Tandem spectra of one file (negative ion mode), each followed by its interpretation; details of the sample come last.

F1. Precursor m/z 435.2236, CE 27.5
Peak: 59.014 / 0.23 "C2H3O2-"
Peak: 71.014 / 0.02
Peak: 87.045 / 1.00 "C4H7O2-"
Peak: 88.048 / 0.02
Peak: 103.040 / 0.06 "C4H7O3-"
Interpretation: The ion is C20H35O10-.

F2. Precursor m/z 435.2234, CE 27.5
Peak: 59.014 / 0.30 "C2H3O2-"
Peak: 71.014 / 0.18 "C3H3O2-"
Peak: 73.029 / 0.11 "C3H5O2-"
Peak: 83.014 / 0.06 "C4H3O2-"
Peak: 85.030 / 0.56 "C4H5O2-"
Peak: 86.001 / 0.02
Peak: 87.009 / 0.02
Peak: 89.025 / 0.02
Peak: 99.009 / 0.05 "C4H3O3-"
Peak: 101.024 / 0.19 "C4H5O3-"
Peak: 111.009 / 0.02
Peak: 113.024 / 0.08 "C5H5O3-"
Peak: 161.045 / 0.02 "C6H9O5-"
Peak: 349.187 / 0.07 "C16H29O8- (C4H6O2 lost)"
Peak: 373.222 / 0.02
Peak: 391.234 / 0.03 "C19H35O8- (CO2 lost)"
Peak: 417.212 / 0.05
Peak: 435.223 / 1.00 "C20H35O10- (precursor)"
Interpretation: Likely formula C20H36O10 ([M-H]-, ion C20H35O10-).

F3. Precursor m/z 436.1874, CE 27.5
Peak: 59.014 / 0.08 "C2H3O2-"
Peak: 210.080 / 0.04 "C13H10N2O-•"
Peak: 211.088 / 0.10 "C13H11N2O-"
Peak: 225.103 / 0.13 "C14H13N2O-"
Peak: 238.074 / 0.07 "C14H10N2O2-•"
Peak: 239.082 / 0.07
Peak: 253.098 / 0.12 "C15H13N2O2-"
Peak: 267.114 / 0.10 "C16H15N2O2-"
Peak: 268.121 / 0.29
Peak: 269.129 / 0.11
Peak: 300.111 / 0.34 "C16H16N2O4-•"
Peak: 348.135 / 0.06 "C20H18N3O3- (C4H8O2 lost)"
Peak: 364.167 / 0.05 "C21H22N3O3- (C3H4O2 lost)"
Peak: 376.166 / 0.04 "C22H22N3O3- (C2H4O2 lost)"
Peak: 392.198 / 0.30 "C23H26N3O3- (CO2 lost)"
Peak: 393.199 / 0.04
Peak: 418.176 / 0.05
Peak: 436.187 / 1.00 "C24H26N3O5- (precursor)"
Interpretation: The ion is C24H26N3O5-.

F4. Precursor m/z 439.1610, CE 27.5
Peak: 59.014 / 1.00 "C2H3O2-"
Peak: 71.014 / 0.46 "C3H3O2-"
Peak: 85.029 / 0.12 "C4H5O2-"
Peak: 89.024 / 0.46 "C3H5O3-"
Peak: 101.024 / 0.29 "C4H5O3-"
Peak: 113.024 / 0.16 "C5H5O3-"
Peak: 119.035 / 0.21 "C4H7O4-"
Peak: 133.030 / 0.06 "C8H5O2-"
Peak: 134.038 / 0.09
Peak: 149.061 / 0.12 "C9H9O2-"
Peak: 161.024 / 0.28 "C9H5O3-"
Peak: 193.050 / 0.09 "C10H9O4-"
Peak: 199.076 / 0.12 "C13H11O2-"
Peak: 211.040 / 0.08 "C13H7O3-"
Peak: 217.051 / 0.07 "C12H9O4-"
Peak: 227.071 / 0.32 "C14H11O3-"
Peak: 259.097 / 0.30 "C15H15O4-"
Peak: 439.160 / 0.78 "C21H27O10- (precursor)"
Interpretation: Likely formula C21H28O10 ([M-H]-, ion C21H27O10-).

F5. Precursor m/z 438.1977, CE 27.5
Peak: 59.014 / 0.70 "C2H3O2-"
Peak: 61.988 / 1.00
Peak: 71.014 / 0.06 "C3H3O2-"
Peak: 73.029 / 0.02
Peak: 101.024 / 0.03
Peak: 375.201 / 0.07
Peak: 438.203 / 0.04 "C18H32NO11- (precursor)"
Interpretation: Level 4: C18H32NO11-.

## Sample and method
Source given for the study: Ficus carica
Instrument: Q Exactive
Study: Reference metabolome of Ficus carica, several tissues, redundant spectra removed
